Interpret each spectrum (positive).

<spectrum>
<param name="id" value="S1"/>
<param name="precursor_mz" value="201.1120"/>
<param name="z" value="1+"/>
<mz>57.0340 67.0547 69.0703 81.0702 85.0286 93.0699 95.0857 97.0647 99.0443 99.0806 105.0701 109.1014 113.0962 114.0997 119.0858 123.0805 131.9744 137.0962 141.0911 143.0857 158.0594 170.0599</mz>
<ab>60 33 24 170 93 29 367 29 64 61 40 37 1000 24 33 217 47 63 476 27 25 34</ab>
<ion>"C3H5O+ (C7H12O3 lost)" "" "" "C6H9+ (C4H8O4 lost)" "C4H5O2+ (C6H12O2 lost)" "" "C7H11+ (C3H6O4 lost)" "" "C5H7O2+ (C5H10O2 lost)" "C6H11O+ (C4H6O3 lost)" "" "" "C7H13O+ (C3H4O3 lost)" "" "" "" "" "C9H13O+ (CH2O2 + H2O lost)" "C8H13O2+ (C2H4O2 lost)" "" "" ""</ion>
</spectrum>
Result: The ion is C10H17O4+. (p = 1.00). Eluted at 182 s.

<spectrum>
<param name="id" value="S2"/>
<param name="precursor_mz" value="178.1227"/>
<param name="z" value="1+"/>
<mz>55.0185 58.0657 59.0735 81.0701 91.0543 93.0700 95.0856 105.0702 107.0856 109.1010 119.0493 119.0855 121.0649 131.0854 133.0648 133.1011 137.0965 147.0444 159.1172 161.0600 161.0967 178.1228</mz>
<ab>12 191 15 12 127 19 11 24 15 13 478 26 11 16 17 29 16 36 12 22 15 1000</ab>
<ion>"" "C3H8N+ (C8H8O lost)" "" "" "C7H7+ (C4H9NO lost)" "C7H9+ (C4H7NO lost)" "" "C8H9+ (C3H7NO lost)" "" "" "C8H7O+ (C3H9N lost)" "C9H11+ (C2H5NO lost)" "" "" "" "" "" "" "" "" "" "C11H16NO+ (precursor)"</ion>
</spectrum>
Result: The ion is C11H16NO+. (p = 1.00). Eluted at 184 s.
Candidates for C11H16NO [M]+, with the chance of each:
- (2-formylphenyl)methyl-trimethylazanium, C[N+](C)(C)Cc1ccccc1C=O (16%)
- trimethyl(phenacyl)azanium, C[N+](C)(C)CC(=O)c1ccccc1 (9%)
- (3-formylphenyl)methyl-trimethylazanium, C[N+](C)(C)Cc1cccc(C=O)c1 (6%)
- something else (69%)

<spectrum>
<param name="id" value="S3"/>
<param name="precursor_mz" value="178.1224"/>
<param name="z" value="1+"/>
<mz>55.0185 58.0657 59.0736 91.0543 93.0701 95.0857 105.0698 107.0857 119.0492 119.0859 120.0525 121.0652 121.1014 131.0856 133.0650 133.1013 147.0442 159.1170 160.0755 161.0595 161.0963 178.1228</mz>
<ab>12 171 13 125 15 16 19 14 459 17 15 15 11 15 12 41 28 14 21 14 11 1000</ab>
<ion>"" "C3H8N+ (C8H8O lost)" "" "C7H7+ (C4H9NO lost)" "" "" "C8H9+ (C3H7NO lost)" "" "C8H7O+ (C3H9N lost)" "" "" "" "" "" "" "" "" "" "" "" "" "C11H16NO+ (precursor)"</ion>
</spectrum>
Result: The ion is C11H16NO+. (p = 1.00). Eluted at 202 s.
Candidates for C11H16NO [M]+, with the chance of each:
- (2-formylphenyl)methyl-trimethylazanium, C[N+](C)(C)Cc1ccccc1C=O (16%)
- trimethyl(phenacyl)azanium, C[N+](C)(C)CC(=O)c1ccccc1 (9%)
- (3-formylphenyl)methyl-trimethylazanium, C[N+](C)(C)Cc1cccc(C=O)c1 (6%)
- something else (69%)

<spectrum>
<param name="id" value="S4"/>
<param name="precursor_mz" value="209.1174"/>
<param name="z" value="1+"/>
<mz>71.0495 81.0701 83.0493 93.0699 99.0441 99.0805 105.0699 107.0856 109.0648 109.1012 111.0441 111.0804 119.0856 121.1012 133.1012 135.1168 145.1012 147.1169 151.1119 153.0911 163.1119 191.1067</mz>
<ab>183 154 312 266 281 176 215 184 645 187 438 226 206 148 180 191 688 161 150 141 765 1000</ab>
<ion>"C4H7O+ (C8H10O2 lost)" "C6H9+ (C6H8O3 lost)" "C5H7O+ (C7H10O2 lost)" "C7H9+ (C5H8O3 lost)" "C5H7O2+ (C7H10O lost)" "C6H11O+ (C6H6O2 lost)" "C8H9+ (C4H8O3 lost)" "C8H11+ (C4H6O3 lost)" "C7H9O+ (C5H8O2 lost)" "C8H13+ (C4H4O3 lost)" "C6H7O2+ (C6H10O lost)" "C7H11O+ (C5H6O2 lost)" "C9H11+ (C3H6O3 lost)" "" "" "C10H15+ (C2H2O3 lost)" "C11H13+ (CH2O2 + H2O lost)" "C11H15+ (CH2O3 lost)" "C10H15O+ (C2H2O2 lost)" "C9H13O2+ (C3H4O lost)" "C11H15O+ (CH2O2 lost)" "C12H15O2+ (H2O lost)"</ion>
</spectrum>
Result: The ion is C12H17O3+. (p = 1.00). Eluted at 180 s.

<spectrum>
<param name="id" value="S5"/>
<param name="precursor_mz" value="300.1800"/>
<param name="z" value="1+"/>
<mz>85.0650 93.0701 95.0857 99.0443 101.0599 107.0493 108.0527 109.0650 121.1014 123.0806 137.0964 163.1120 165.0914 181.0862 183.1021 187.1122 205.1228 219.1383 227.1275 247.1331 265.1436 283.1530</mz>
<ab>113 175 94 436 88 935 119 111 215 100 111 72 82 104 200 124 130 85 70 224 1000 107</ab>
<ion>"C5H9O+" "C7H9+" "C7H11+" "C5H7O2+" "C5H9O2+ (C10H17NO3 lost)" "C7H7O+ (C8H19NO4 lost)" "" "C7H9O+ (C8H17NO4 lost)" "" "" "C9H13O+ (C6H13NO4 lost)" "C11H15O+ (C4H11NO4 lost)" "C10H13O2+ (C5H13NO3 lost)" "C10H13O3+ (C5H13NO2 lost)" "C10H15O3+ (C5H11NO2 lost)" "C13H15O+ (C2H11NO4 lost)" "C13H17O2+ (C2H9NO3 lost)" "C14H19O2+ (CH7NO3 lost)" "C12H19O4+ (C3H7NO lost)" "C15H19O3+ (2 H2O + NH3 lost)" "C15H21O4+ (H2O + NH3 lost)" "C15H23O5+ (NH3 lost)"</ion>
</spectrum>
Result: The ion is C15H26NO5+. (p = 1.00). Eluted at 189 s.

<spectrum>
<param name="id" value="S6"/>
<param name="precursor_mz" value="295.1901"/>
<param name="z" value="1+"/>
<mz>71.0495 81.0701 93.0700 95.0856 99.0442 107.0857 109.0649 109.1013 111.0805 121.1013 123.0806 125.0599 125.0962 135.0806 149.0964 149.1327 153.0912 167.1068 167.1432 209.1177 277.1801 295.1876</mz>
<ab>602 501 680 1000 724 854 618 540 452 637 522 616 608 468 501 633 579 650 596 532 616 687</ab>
<ion>"C4H7O+" "C6H9+" "C7H9+" "C7H11+" "C5H7O2+ (C12H20O2 lost)" "C8H11+ (C9H16O4 lost)" "C7H9O+ (C10H18O3 lost)" "C8H13+ (C9H14O4 lost)" "C7H11O+ (C10H16O3 lost)" "" "" "C7H9O2+ (C10H18O2 lost)" "" "C9H11O+ (C8H16O3 lost)" "C10H13O+ (C7H14O3 lost)" "C11H17+ (C6H10O4 lost)" "C9H13O2+ (C8H14O2 lost)" "C10H15O2+ (C7H12O2 lost)" "C11H19O+ (C6H8O3 lost)" "C12H17O3+ (C5H10O lost)" "C17H25O3+ (H2O lost)" "C17H27O4+ (precursor)"</ion>
</spectrum>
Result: The ion is C17H27O4+. (p = 1.00). Eluted at 182 s.

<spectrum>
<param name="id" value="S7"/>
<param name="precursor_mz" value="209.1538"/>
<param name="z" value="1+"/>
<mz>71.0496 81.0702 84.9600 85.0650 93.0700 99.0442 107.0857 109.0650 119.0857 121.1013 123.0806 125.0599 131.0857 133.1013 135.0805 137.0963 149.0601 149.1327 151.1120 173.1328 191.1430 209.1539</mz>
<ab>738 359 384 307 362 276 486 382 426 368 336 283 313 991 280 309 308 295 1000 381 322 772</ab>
<ion>"C4H7O+ (C9H14O lost)" "C6H9+ (C7H12O2 lost)" "" "C5H9O+ (C8H12O lost)" "C7H9+ (C6H12O2 lost)" "C5H7O2+ (C8H14 lost)" "C8H11+ (C5H10O2 lost)" "C7H9O+ (C6H12O lost)" "C9H11+ (C4H10O2 lost)" "" "" "C7H9O2+ (C6H12 lost)" "C10H11+ (C3H10O2 lost)" "" "C9H11O+ (C4H10O lost)" "C9H13O+ (C4H8O lost)" "" "C11H17+ (C2H4O2 lost)" "C10H15O+ (C3H6O lost)" "C13H17+ (2 H2O lost)" "C13H19O+ (H2O lost)" "C13H21O2+ (precursor)"</ion>
</spectrum>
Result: The ion is C13H21O2+. (p = 1.00). Eluted at 195 s.

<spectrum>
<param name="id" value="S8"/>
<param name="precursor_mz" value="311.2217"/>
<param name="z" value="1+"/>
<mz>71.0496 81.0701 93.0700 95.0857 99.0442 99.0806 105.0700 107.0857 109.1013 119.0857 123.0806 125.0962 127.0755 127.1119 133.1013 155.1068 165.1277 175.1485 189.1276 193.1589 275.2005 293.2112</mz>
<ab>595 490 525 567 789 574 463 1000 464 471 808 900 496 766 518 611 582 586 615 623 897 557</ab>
<ion>"C4H7O+" "C6H9+" "C7H9+" "C7H11+" "C5H7O2+" "C6H11O+" "C8H9+" "C8H11+" "C8H13+" "C9H11+ (C9H20O4 lost)" "" "" "C7H11O2+ (C11H20O2 lost)" "C8H15O+ (C10H16O3 lost)" "" "C9H15O2+ (C9H16O2 lost)" "C11H17O+ (C7H14O3 lost)" "C13H19+ (C5H12O4 lost)" "" "C13H21O+ (C5H10O3 lost)" "C18H27O2+ (2 H2O lost)" "C18H29O3+ (H2O lost)"</ion>
</spectrum>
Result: The ion is C18H31O4+. (p = 1.00). Eluted at 191 s.

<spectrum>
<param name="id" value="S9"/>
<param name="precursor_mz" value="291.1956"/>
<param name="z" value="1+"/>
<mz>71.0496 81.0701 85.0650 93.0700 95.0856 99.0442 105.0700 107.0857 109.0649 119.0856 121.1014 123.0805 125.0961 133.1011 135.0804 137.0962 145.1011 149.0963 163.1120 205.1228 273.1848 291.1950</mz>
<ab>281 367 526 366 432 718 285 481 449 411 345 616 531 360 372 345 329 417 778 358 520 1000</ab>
<ion>"C4H7O+" "C6H9+" "C5H9O+" "C7H9+ (C11H18O3 lost)" "C7H11+ (C11H16O3 lost)" "C5H7O2+ (C13H20O lost)" "C8H9+ (C10H18O3 lost)" "C8H11+ (C10H16O3 lost)" "C7H9O+ (C11H18O2 lost)" "C9H11+ (C9H16O3 lost)" "" "" "" "" "C9H11O+ (C9H16O2 lost)" "C9H13O+ (C9H14O2 lost)" "C11H13+ (C7H14O3 lost)" "C10H13O+ (C8H14O2 lost)" "C11H15O+ (C7H12O2 lost)" "C13H17O2+ (C5H10O lost)" "C18H25O2+ (H2O lost)" "C18H27O3+ (precursor)"</ion>
</spectrum>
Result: The ion is C18H27O3+. (p = 1.00). Eluted at 170 s.

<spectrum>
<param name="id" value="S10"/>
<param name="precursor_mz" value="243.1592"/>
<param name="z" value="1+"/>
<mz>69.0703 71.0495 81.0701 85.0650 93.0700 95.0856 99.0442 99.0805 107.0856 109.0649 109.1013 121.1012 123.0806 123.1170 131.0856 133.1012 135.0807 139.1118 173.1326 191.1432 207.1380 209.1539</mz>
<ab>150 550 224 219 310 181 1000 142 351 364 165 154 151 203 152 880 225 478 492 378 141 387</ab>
<ion>"C5H9+ (C8H14O4 lost)" "C4H7O+ (C9H16O3 lost)" "C6H9+ (C7H14O4 lost)" "C5H9O+ (C8H14O3 lost)" "C7H9+ (C6H14O4 lost)" "C7H11+ (C6H12O4 lost)" "C5H7O2+ (C8H16O2 lost)" "C6H11O+ (C7H12O3 lost)" "C8H11+ (C5H12O4 lost)" "C7H9O+ (C6H14O3 lost)" "C8H13+ (C5H10O4 lost)" "" "" "C9H15+ (C4H8O4 lost)" "C10H11+ (C3H12O4 lost)" "" "" "C9H15O+ (C4H8O3 lost)" "" "" "C13H19O2+ (2 H2O lost)" ""</ion>
</spectrum>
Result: Likely formula C13H22O4 ([M+H]+, ion C13H23O4+). (p = 0.89). Eluted at 197 s.

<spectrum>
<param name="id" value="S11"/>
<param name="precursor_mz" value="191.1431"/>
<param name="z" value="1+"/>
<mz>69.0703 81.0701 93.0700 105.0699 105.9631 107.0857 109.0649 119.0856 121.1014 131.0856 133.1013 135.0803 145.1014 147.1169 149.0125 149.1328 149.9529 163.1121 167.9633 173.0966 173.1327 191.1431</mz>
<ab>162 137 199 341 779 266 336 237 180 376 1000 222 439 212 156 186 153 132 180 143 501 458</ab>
<ion>"C5H9+ (C8H10O lost)" "C6H9+ (C7H10O lost)" "C7H9+ (C6H10O lost)" "C8H9+ (C5H10O lost)" "" "C8H11+ (C5H8O lost)" "C7H9O+ (C6H10 lost)" "C9H11+ (C4H8O lost)" "" "C10H11+ (C3H8O lost)" "" "C9H11O+ (C4H8 lost)" "C11H13+ (C2H6O lost)" "C11H15+ (C2H4O lost)" "" "C11H17+ (C2H2O lost)" "" "C11H15O+ (C2H4 lost)" "" "" "C13H17+ (H2O lost)" "C13H19O+ (precursor)"</ion>
</spectrum>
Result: The ion is C13H19O+. (p = 1.00). Eluted at 186 s.

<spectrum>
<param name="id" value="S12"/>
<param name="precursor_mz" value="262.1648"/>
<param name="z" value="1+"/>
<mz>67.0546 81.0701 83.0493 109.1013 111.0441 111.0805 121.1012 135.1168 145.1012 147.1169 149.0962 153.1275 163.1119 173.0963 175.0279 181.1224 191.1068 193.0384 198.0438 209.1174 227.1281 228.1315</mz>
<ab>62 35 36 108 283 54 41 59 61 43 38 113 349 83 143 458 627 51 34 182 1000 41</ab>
<ion>"C5H7+ (C7H17NO5 lost)" "" "" "C8H13+ (C4H11NO5 lost)" "C6H7O2+ (C6H17NO3 lost)" "C7H11O+ (C5H13NO4 lost)" "" "C10H15+ (C2H9NO5 lost)" "C11H13+ (CH11NO5 lost)" "C11H15+ (CH9NO5 lost)" "" "C10H17O+ (C2H7NO4 lost)" "C11H15O+ (CH9NO4 lost)" "C12H13O+ (H11NO4 lost)" "" "C11H17O2+ (CH7NO3 lost)" "C12H15O2+ (H9NO3 lost)" "" "" "C12H17O3+ (2 H2O + NH3 lost)" "C12H19O4+ (H2O + NH3 lost)" ""</ion>
</spectrum>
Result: Likely formula C12H20O5 ([M+NH4]+, ion C12H24NO5+). (p = 0.98). Eluted at 180 s.
Candidates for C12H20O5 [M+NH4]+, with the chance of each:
- 4-Oxododecanedioic acid, O=C(O)CCCCCCCC(=O)CCC(=O)O (30%)
- 6-Oxododecanedioic acid, O=C(O)CCCCCC(=O)CCCCC(=O)O (4%)
- something else (66%)

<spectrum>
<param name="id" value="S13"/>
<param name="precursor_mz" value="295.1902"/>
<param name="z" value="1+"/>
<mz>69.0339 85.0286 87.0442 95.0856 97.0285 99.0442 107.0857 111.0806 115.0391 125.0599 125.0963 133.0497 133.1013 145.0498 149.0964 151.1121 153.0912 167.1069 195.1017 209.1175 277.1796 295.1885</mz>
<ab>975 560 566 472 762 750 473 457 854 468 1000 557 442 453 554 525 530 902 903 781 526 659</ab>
<ion>"C4H5O+" "C4H5O2+" "C4H7O2+" "C7H11+" "C5H5O2+ (C12H22O2 lost)" "C5H7O2+ (C12H20O2 lost)" "C8H11+ (C9H16O4 lost)" "C7H11O+ (C10H16O3 lost)" "C5H7O3+ (C12H20O lost)" "C7H9O2+ (C10H18O2 lost)" "" "C5H9O4+ (C12H18 lost)" "" "C6H9O4+ (C11H18 lost)" "C10H13O+ (C7H14O3 lost)" "C10H15O+ (C7H12O3 lost)" "C9H13O2+ (C8H14O2 lost)" "C10H15O2+ (C7H12O2 lost)" "C11H15O3+ (C6H12O lost)" "C12H17O3+ (C5H10O lost)" "C17H25O3+ (H2O lost)" "C17H27O4+ (precursor)"</ion>
</spectrum>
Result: Precursor ion composition C17H27O4+; no structure assigned. Eluted at 193 s.

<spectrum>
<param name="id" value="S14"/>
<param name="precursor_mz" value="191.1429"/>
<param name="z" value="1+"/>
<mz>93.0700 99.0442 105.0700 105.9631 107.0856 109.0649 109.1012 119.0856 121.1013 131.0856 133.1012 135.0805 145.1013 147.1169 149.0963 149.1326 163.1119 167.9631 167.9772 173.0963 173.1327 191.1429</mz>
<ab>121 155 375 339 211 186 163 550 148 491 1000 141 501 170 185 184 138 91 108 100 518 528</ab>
<ion>"C7H9+ (C6H10O lost)" "" "C8H9+ (C5H10O lost)" "" "C8H11+ (C5H8O lost)" "C7H9O+ (C6H10 lost)" "C8H13+ (C5H6O lost)" "C9H11+ (C4H8O lost)" "" "C10H11+ (C3H8O lost)" "" "C9H11O+ (C4H8 lost)" "C11H13+ (C2H6O lost)" "C11H15+ (C2H4O lost)" "C10H13O+ (C3H6 lost)" "C11H17+ (C2H2O lost)" "C11H15O+ (C2H4 lost)" "" "" "" "C13H17+ (H2O lost)" "C13H19O+ (precursor)"</ion>
</spectrum>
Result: The ion is C13H19O+. (p = 1.00). Eluted at 175 s.

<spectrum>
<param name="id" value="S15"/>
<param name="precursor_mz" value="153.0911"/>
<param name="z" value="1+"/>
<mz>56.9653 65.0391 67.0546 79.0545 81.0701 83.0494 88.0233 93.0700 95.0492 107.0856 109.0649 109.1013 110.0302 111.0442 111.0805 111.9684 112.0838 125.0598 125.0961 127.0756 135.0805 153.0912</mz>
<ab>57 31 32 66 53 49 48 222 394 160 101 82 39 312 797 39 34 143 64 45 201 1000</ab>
<ion>"" "" "" "C6H7+ (C3H6O2 lost)" "C6H9+ (C3H4O2 lost)" "C5H7O+ (C4H6O lost)" "" "C7H9+ (C2H4O2 lost)" "C6H7O+ (C3H6O lost)" "C8H11+ (CH2O2 lost)" "C7H9O+ (C2H4O lost)" "C8H13+ (CO2 lost)" "" "C6H7O2+ (C3H6 lost)" "C7H11O+ (C2H2O lost)" "" "" "C7H9O2+ (C2H4 lost)" "" "C7H11O2+ (C2H2 lost)" "C9H11O+ (H2O lost)" "C9H13O2+ (precursor)"</ion>
</spectrum>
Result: The ion is C9H13O2+. (p = 1.00). Eluted at 184 s.

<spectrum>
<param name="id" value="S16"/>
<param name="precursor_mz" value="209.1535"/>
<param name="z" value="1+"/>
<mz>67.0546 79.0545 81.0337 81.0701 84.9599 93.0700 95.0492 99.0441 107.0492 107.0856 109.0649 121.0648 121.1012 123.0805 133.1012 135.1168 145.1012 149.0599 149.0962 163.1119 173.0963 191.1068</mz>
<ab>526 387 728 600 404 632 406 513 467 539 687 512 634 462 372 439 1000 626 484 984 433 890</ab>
<ion>"C5H7+ (C8H14O2 lost)" "C6H7+ (C7H14O2 lost)" "C5H5O+ (C8H16O lost)" "C6H9+ (C7H12O2 lost)" "" "C7H9+ (C6H12O2 lost)" "C6H7O+ (C7H14O lost)" "C5H7O2+ (C8H14 lost)" "C7H7O+ (C6H14O lost)" "C8H11+ (C5H10O2 lost)" "C7H9O+ (C6H12O lost)" "C8H9O+ (C5H12O lost)" "" "" "" "C10H15+ (C3H6O2 lost)" "C11H13+ (C2H8O2 lost)" "" "C10H13O+ (C3H8O lost)" "C11H15O+ (C2H6O lost)" "" ""</ion>
</spectrum>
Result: The ion is C13H21O2+. (p = 1.00). Eluted at 169 s.

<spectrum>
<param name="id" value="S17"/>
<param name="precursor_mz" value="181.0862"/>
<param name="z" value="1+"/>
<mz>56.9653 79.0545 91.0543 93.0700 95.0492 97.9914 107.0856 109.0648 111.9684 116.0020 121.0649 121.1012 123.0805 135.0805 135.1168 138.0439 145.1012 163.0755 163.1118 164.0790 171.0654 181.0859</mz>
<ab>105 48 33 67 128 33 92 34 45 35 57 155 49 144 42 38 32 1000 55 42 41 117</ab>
<ion>"" "C6H7+ (C4H6O3 lost)" "" "C7H9+ (C3H4O3 lost)" "C6H7O+ (C4H6O2 lost)" "" "C8H11+ (C2H2O3 lost)" "" "" "" "C8H9O+ (C2H4O2 lost)" "" "" "C9H11O+ (CH2O2 lost)" "" "" "" "C10H11O2+ (H2O lost)" "" "" "" "C10H13O3+ (precursor)"</ion>
</spectrum>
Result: The ion is C10H13O3+. (p = 1.00). Eluted at 185 s.

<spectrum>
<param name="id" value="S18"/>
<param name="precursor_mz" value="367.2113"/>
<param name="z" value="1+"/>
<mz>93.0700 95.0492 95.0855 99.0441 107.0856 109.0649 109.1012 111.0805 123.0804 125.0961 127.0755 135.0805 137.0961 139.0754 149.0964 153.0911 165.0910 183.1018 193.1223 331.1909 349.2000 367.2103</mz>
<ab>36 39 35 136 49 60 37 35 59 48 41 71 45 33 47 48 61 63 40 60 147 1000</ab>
<ion>"C7H9+" "C6H7O+" "C7H11+" "C5H7O2+" "C8H11+" "C7H9O+" "C8H13+" "C7H11O+" "" "" "C7H11O2+" "C9H11O+" "C9H13O+" "C8H11O2+" "C10H13O+" "C9H13O2+" "C10H13O2+" "C10H15O3+ (C10H16O3 lost)" "C12H17O2+ (C8H14O4 lost)" "C20H27O4+ (2 H2O lost)" "C20H29O5+ (H2O lost)" "C20H31O6+ (precursor)"</ion>
</spectrum>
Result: The ion is C20H31O6+. (p = 0.91). Eluted at 185 s.

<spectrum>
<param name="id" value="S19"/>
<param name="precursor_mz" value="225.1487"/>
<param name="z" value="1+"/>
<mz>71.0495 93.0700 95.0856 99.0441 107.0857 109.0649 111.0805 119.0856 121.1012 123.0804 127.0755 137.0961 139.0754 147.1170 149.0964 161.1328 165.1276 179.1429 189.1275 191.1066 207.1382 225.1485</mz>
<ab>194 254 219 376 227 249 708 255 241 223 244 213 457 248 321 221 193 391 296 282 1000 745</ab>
<ion>"C4H7O+ (C9H14O2 lost)" "C7H9+ (C6H12O3 lost)" "C7H11+ (C6H10O3 lost)" "C5H7O2+ (C8H14O lost)" "C8H11+ (C5H10O3 lost)" "C7H9O+ (C6H12O2 lost)" "C7H11O+ (C6H10O2 lost)" "C9H11+ (C4H10O3 lost)" "" "" "C7H11O2+ (C6H10O lost)" "C9H13O+ (C4H8O2 lost)" "C8H11O2+ (C5H10O lost)" "C11H15+ (C2H6O3 lost)" "C10H13O+ (C3H8O2 lost)" "C12H17+ (CH2O2 + H2O lost)" "C11H17O+ (C2H4O2 lost)" "C12H19O+ (CH2O2 lost)" "C13H17O+ (2 H2O lost)" "C12H15O2+ (CH6O lost)" "C13H19O2+ (H2O lost)" "C13H21O3+ (precursor)"</ion>
</spectrum>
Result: The ion is C13H21O3+. (p = 1.00). Eluted at 184 s.

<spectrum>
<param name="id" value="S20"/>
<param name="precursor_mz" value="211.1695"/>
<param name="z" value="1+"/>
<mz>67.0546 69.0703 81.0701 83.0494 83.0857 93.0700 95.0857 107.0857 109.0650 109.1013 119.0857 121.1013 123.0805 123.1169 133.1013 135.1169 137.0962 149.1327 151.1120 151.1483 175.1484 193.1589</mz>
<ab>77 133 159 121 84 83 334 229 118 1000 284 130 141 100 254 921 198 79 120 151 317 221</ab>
<ion>"C5H7+ (C8H16O2 lost)" "C5H9+ (C8H14O2 lost)" "C6H9+ (C7H14O2 lost)" "C5H7O+ (C8H16O lost)" "C6H11+ (C7H12O2 lost)" "C7H9+ (C6H14O2 lost)" "C7H11+ (C6H12O2 lost)" "C8H11+ (C5H12O2 lost)" "C7H9O+ (C6H14O lost)" "C8H13+ (C5H10O2 lost)" "" "" "" "C9H15+ (C4H8O2 lost)" "" "C10H15+ (C3H8O2 lost)" "C9H13O+ (C4H10O lost)" "C11H17+ (C2H6O2 lost)" "C10H15O+ (C3H8O lost)" "C11H19+ (C2H4O2 lost)" "C13H19+ (2 H2O lost)" "C13H21O+ (H2O lost)"</ion>
</spectrum>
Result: The ion is C13H23O2+. (p = 1.00). Eluted at 191 s.

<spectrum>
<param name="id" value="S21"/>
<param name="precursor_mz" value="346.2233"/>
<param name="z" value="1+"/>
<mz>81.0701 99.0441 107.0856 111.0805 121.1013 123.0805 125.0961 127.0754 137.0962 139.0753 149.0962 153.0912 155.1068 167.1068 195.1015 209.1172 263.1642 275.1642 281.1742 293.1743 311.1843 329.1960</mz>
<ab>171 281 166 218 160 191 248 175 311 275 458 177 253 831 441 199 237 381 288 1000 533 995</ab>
<ion>"C6H9+" "C5H7O2+" "C8H11+" "C7H11O+" "" "" "" "C7H11O2+" "C9H13O+" "C8H11O2+" "C10H13O+ (C7H19NO5 lost)" "C9H13O2+ (C8H19NO4 lost)" "C9H15O2+ (C8H17NO4 lost)" "C10H15O2+ (C7H17NO4 lost)" "" "" "C16H23O3+ (CH9NO3 lost)" "C17H23O3+ (H9NO3 lost)" "C16H25O4+ (CH7NO2 lost)" "C17H25O4+ (2 H2O + NH3 lost)" "C17H27O5+ (H2O + NH3 lost)" "C17H29O6+ (NH3 lost)"</ion>
</spectrum>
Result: Likely formula C17H28O6 ([M+NH4]+, ion C17H32NO6+). (p = 0.98). Eluted at 171 s.

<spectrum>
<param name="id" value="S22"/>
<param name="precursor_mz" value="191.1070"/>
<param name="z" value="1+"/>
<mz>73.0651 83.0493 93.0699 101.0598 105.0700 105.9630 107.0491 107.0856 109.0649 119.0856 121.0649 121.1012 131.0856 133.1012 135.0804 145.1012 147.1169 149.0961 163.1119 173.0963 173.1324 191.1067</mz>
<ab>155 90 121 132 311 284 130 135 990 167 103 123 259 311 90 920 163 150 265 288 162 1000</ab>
<ion>"C4H9O+ (C8H6O lost)" "C5H7O+ (C7H8O lost)" "C7H9+ (C5H6O2 lost)" "C5H9O2+ (C7H6 lost)" "C8H9+ (C4H6O2 lost)" "" "C7H7O+ (C5H8O lost)" "C8H11+ (C4H4O2 lost)" "C7H9O+ (C5H6O lost)" "C9H11+ (C3H4O2 lost)" "C8H9O+ (C4H6O lost)" "" "C10H11+ (C2H4O2 lost)" "" "C9H11O+ (C3H4O lost)" "C11H13+ (CH2O2 lost)" "C11H15+ (CO2 lost)" "C10H13O+ (C2H2O lost)" "C11H15O+ (CO lost)" "C12H13O+ (H2O lost)" "" "C12H15O2+ (precursor)"</ion>
</spectrum>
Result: The ion is C12H15O2+. (p = 1.00). Eluted at 170 s.

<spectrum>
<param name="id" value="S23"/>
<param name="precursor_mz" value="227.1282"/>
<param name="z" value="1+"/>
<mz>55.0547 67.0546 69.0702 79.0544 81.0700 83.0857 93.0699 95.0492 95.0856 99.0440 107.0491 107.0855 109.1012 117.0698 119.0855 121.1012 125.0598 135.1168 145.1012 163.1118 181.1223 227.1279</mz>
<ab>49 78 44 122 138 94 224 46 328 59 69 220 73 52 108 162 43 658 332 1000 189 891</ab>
<ion>"C4H7+ (C8H12O4 lost)" "C5H7+ (C7H12O4 lost)" "C5H9+ (C7H10O4 lost)" "C6H7+ (C6H12O4 lost)" "C6H9+ (C6H10O4 lost)" "C6H11+ (C6H8O4 lost)" "C7H9+ (C5H10O4 lost)" "C6H7O+ (C6H12O3 lost)" "C7H11+ (C5H8O4 lost)" "C5H7O2+ (C7H12O2 lost)" "C7H7O+ (C5H12O3 lost)" "C8H11+ (C4H8O4 lost)" "C8H13+ (C4H6O4 lost)" "C9H9+ (C3H10O4 lost)" "C9H11+ (C3H8O4 lost)" "" "C7H9O2+ (C5H10O2 lost)" "C10H15+ (C2H4O4 lost)" "C11H13+ (CH6O4 lost)" "C11H15O+ (CH2O2 + H2O lost)" "C11H17O2+ (CH2O2 lost)" "C12H19O4+ (precursor)"</ion>
</spectrum>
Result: The ion is C12H19O4+. (p = 1.00). Eluted at 200 s.

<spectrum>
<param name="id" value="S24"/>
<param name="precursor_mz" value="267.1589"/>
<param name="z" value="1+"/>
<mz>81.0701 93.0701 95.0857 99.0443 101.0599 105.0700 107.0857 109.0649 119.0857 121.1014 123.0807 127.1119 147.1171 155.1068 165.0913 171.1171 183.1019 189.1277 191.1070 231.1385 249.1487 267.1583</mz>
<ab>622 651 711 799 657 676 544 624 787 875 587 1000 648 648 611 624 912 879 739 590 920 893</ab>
<ion>"C6H9+ (C9H14O4 lost)" "C7H9+ (C8H14O4 lost)" "C7H11+ (C8H12O4 lost)" "C5H7O2+ (C10H16O2 lost)" "C5H9O2+ (C10H14O2 lost)" "C8H9+ (C7H14O4 lost)" "C8H11+ (C7H12O4 lost)" "C7H9O+ (C8H14O3 lost)" "C9H11+ (C6H12O4 lost)" "" "" "C8H15O+ (C7H8O3 lost)" "C11H15+ (C4H8O4 lost)" "C9H15O2+ (C6H8O2 lost)" "C10H13O2+ (C5H10O2 lost)" "C13H15+ (C2H8O4 lost)" "C10H15O3+ (C5H8O lost)" "C13H17O+ (C2H6O3 lost)" "C12H15O2+ (C3H8O2 lost)" "C15H19O2+ (2 H2O lost)" "C15H21O3+ (H2O lost)" "C15H23O4+ (precursor)"</ion>
</spectrum>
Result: The ion is C15H23O4+. (p = 1.00). Eluted at 195 s.

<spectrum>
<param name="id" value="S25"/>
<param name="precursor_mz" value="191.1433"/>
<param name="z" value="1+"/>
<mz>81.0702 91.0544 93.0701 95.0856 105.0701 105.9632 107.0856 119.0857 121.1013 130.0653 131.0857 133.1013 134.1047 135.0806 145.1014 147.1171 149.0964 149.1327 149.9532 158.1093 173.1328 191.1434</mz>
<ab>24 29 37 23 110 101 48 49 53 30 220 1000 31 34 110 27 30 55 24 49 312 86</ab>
<ion>"" "" "" "" "C8H9+ (C5H10O lost)" "" "C8H11+ (C5H8O lost)" "C9H11+ (C4H8O lost)" "" "" "C10H11+ (C3H8O lost)" "" "" "" "C11H13+ (C2H6O lost)" "" "" "C11H17+ (C2H2O lost)" "" "" "C13H17+ (H2O lost)" "C13H19O+ (precursor)"</ion>
</spectrum>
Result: The ion is C13H19O+. (p = 1.00). Eluted at 197 s.

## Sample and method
Source: Homo sapiens
Mass spectrometer: Q Exactive
Sample: extract: ethanol-water (9:1); method: C18 positive ESI, Q Exactive; clinical group: healthy; material: oral cavity
Study: Amerindians UrbanizationGradient
